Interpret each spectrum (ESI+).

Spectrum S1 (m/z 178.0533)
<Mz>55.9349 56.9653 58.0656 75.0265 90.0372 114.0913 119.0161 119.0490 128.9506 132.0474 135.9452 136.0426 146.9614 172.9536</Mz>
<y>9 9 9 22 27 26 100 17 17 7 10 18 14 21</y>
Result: Ion C6H12NO3S+, likely [M+H]+ of C6H11NO3S; structure open. Class: Carboxylic acids and derivatives. (p = 0.91). Observed at 0.6 min.
Peak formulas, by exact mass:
136.0426 C4H10NO2S+
132.0474 C5H10NOS+
119.0161 C4H7O2S+
114.0913 C6H12NO+
90.0372 C3H8NS+
75.0265 C3H7S+
58.0656 C3H8N+
Possible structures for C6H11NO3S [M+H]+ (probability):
N-Acetyl-S-methyl-cysteine, CSCC(NC(C)=O)C(=O)O 0.38
not listed 0.62

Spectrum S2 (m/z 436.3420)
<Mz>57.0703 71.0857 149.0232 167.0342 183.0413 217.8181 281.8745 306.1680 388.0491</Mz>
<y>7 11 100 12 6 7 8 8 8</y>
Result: Ion C26H46NO4+, likely [M+NH4]+ of C26H42O4; structure open. (p = 0.91). Observed at 0.7 min.
Peak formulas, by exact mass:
167.0342 C8H7O4+
149.0232 C8H5O3+
71.0857 C5H11+
57.0703 C4H9+
Possible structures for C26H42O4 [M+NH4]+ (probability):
Dinonyl phthalate, CCCCCCCCCOC(=O)c1ccccc1C(=O)OCCCCCCCCC 0.11
Octyl decyl phthalate, CCCCCCCCCCOC(=O)c1ccccc1C(=O)OCCCCCCCC 0.05
1-O-heptyl 2-O-undecyl benzene-1,2-dicarboxylate, CCCCCCCCCCCOC(=O)c1ccccc1C(=O)OCCCCCCC 0.04
bis(2-ethylheptyl) benzene-1,2-dicarboxylate, CCCCCC(CC)COC(=O)c1ccccc1C(=O)OCC(CC)CCCCC 0.03
not listed 0.77

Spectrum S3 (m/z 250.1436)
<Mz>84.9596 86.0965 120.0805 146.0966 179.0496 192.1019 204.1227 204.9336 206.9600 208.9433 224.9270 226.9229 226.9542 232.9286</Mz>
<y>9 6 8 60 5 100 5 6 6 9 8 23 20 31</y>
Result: The ion is C14H20NO3+. (p = 0.99). Observed at 1.5 min.
Peak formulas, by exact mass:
192.1019 C11H14NO2+
146.0966 C10H12N+
120.0805 C8H10N+
86.0965 C5H12N+

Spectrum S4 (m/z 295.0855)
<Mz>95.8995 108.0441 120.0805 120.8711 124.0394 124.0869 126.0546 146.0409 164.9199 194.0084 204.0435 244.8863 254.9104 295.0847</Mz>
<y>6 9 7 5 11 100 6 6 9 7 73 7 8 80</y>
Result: Ion C12H15N4O3S+, likely [M+H]+ of C12H14N4O3S; structure open. (p = 0.96). Observed at 2.0 min.
Peak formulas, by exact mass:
295.0847 precursor
204.0435 C6H10N3O3S+
126.0546 C6H8NO2+
124.0869 C6H10N3+
124.0394 C6H6NO2+
120.0805 C8H10N+
108.0441 C6H6NO+
Possible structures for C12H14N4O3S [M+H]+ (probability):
Cc1cc(C)nc(NS(=O)(=O)c2ccc(N)c(O)c2)n1 0.08
Cc1cc(C)nc(NS(=O)(=O)c2ccc(O)c(N)c2)n1 0.05
Cc1cc(C)nc(NS(=O)(=O)c2ccc(NO)cc2)n1 0.05
Cc1cc(NS(=O)(=O)c2ccc(N)c(O)c2)nc(C)n1 (in silico) 0.03
not listed 0.79

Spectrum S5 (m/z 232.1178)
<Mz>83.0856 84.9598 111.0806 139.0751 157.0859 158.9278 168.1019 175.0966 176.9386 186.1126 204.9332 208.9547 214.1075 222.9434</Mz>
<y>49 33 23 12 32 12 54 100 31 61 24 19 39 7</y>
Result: Formula C10H17NO5, ion [M+H]+. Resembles Suberyl glycine (O=C(O)CCCCCCC(O)=NCC(=O)O) but not peak for peak; possibly an isomer. Observed at 2.0 min.
Peak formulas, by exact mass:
214.1075 C10H16NO4+
186.1126 C9H16NO3+
175.0966 C8H15O4+
168.1019 C9H14NO2+
157.0859 C8H13O3+
139.0751 C8H11O2+
111.0806 C7H11O+
83.0856 C6H11+

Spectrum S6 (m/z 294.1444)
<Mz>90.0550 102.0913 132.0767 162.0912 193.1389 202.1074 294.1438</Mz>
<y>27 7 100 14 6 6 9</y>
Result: Best formula C14H19N3O4 as [M+H]+; not identified further. Observed at 2.3 min.
Peak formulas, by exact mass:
294.1438 precursor
202.1074 C9H16NO4+
162.0912 C10H12NO+
132.0767 C4H10N3O2+
102.0913 C5H12NO+
90.0550 C3H8NO2+

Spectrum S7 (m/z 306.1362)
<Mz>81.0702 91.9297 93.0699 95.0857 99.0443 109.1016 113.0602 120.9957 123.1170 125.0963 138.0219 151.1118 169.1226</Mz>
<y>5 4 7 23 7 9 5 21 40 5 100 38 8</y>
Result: The ion is C13H24NO5S+. (p = 0.97). Observed at 2.6 min.
Peak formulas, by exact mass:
169.1226 C10H17O2+
151.1118 C10H15O+
138.0219 C3H8NO3S+
125.0963 C8H13O+
123.1170 C9H15+
120.9957 C3H5O3S+
113.0602 C6H9O2+
109.1016 C8H13+
99.0443 C5H7O2+
95.0857 C7H11+
93.0699 C7H9+
81.0702 C6H9+

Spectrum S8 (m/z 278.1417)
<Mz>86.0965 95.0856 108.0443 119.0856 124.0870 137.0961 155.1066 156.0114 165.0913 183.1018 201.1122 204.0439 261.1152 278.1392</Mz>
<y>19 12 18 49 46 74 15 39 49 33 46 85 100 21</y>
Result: Ion C12H24NO4S+, likely [M+NH4]+ of C12H20O4S; structure open. (p = 0.91). Observed at 2.7 min.
Peak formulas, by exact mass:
278.1392 precursor
261.1152 C12H21O4S+
201.1122 C10H17O4+
183.1018 C10H15O3+
165.0913 C10H13O2+
155.1066 C9H15O2+
137.0961 C9H13O+
119.0856 C9H11+
95.0856 C7H11+

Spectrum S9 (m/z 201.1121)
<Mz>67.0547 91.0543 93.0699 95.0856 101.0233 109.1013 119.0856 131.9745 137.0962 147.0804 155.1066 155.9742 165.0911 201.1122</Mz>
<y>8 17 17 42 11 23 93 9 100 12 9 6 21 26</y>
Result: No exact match. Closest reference: Hydroxysebacic acid, O=C(O)CCCCCCC(O)CC(=O)O ([M+H]+ 219.1227), shifted by -18.0106 (-H2O). Ion formula C10H17O4+. Likely change: water lost: an anhydro form, or an in-source dehydration ion of the same compound. The scaffold is a hypothesis. May be an in-source fragment of S8. Observed at 2.7 min.
Peak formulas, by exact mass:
201.1122 precursor
165.0911 C10H13O2+
155.1066 C9H15O2+
147.0804 C10H11O+
137.0962 C9H13O+
119.0856 C9H11+
109.1013 C8H13+
101.0233 C4H5O3+
95.0856 C7H11+
93.0699 C7H9+
91.0543 C7H7+
67.0547 C5H7+

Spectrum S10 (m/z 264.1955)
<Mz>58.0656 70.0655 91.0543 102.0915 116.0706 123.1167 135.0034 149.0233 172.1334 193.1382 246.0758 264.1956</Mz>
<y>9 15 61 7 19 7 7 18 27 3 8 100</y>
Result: The ion is C16H26NO2+. (p = 0.99). Observed at 2.7 min.
Peak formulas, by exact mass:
264.1956 precursor
172.1334 C9H18NO2+
123.1167 C9H15+
116.0706 C5H10NO2+
102.0915 C5H12NO+
91.0543 C7H7+
70.0655 C4H8N+
58.0656 C3H8N+
Possible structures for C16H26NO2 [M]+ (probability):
CCCCOC(=O)CC[N+](C)(C)Cc1ccccc1 (in silico) 0.14
CCCCOC(=O)C(C)[N+](C)(C)Cc1ccccc1 (in silico) 0.04
not listed 0.82

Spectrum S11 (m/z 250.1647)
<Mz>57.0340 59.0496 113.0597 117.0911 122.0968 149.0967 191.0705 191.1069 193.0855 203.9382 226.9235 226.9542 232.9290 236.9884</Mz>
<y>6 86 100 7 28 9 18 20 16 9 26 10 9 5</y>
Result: The ion is C11H24NO5+. (p = 0.93). Observed at 2.9 min.
Peak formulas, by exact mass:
149.0967 C10H13O+
117.0911 C6H13O2+
113.0597 C6H9O2+
59.0496 C3H7O+
57.0340 C3H5O+

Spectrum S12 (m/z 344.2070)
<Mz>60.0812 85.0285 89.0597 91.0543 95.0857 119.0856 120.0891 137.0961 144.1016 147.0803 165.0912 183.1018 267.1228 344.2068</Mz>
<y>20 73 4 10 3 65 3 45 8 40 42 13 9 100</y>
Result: Lipid: CAR 10:2;O2 (C17H29NO6, [M+H]+). Observed at 3.0 min.
Peak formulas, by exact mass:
344.2068 precursor
267.1228 C14H19O5+
183.1018 C10H15O3+
165.0912 C10H13O2+
147.0803 C10H11O+
144.1016 C7H14NO2+
137.0961 C9H13O+
119.0856 C9H11+
95.0857 C7H11+
91.0543 C7H7+
89.0597 C4H9O2+
85.0285 C4H5O2+
60.0812 C3H10N+
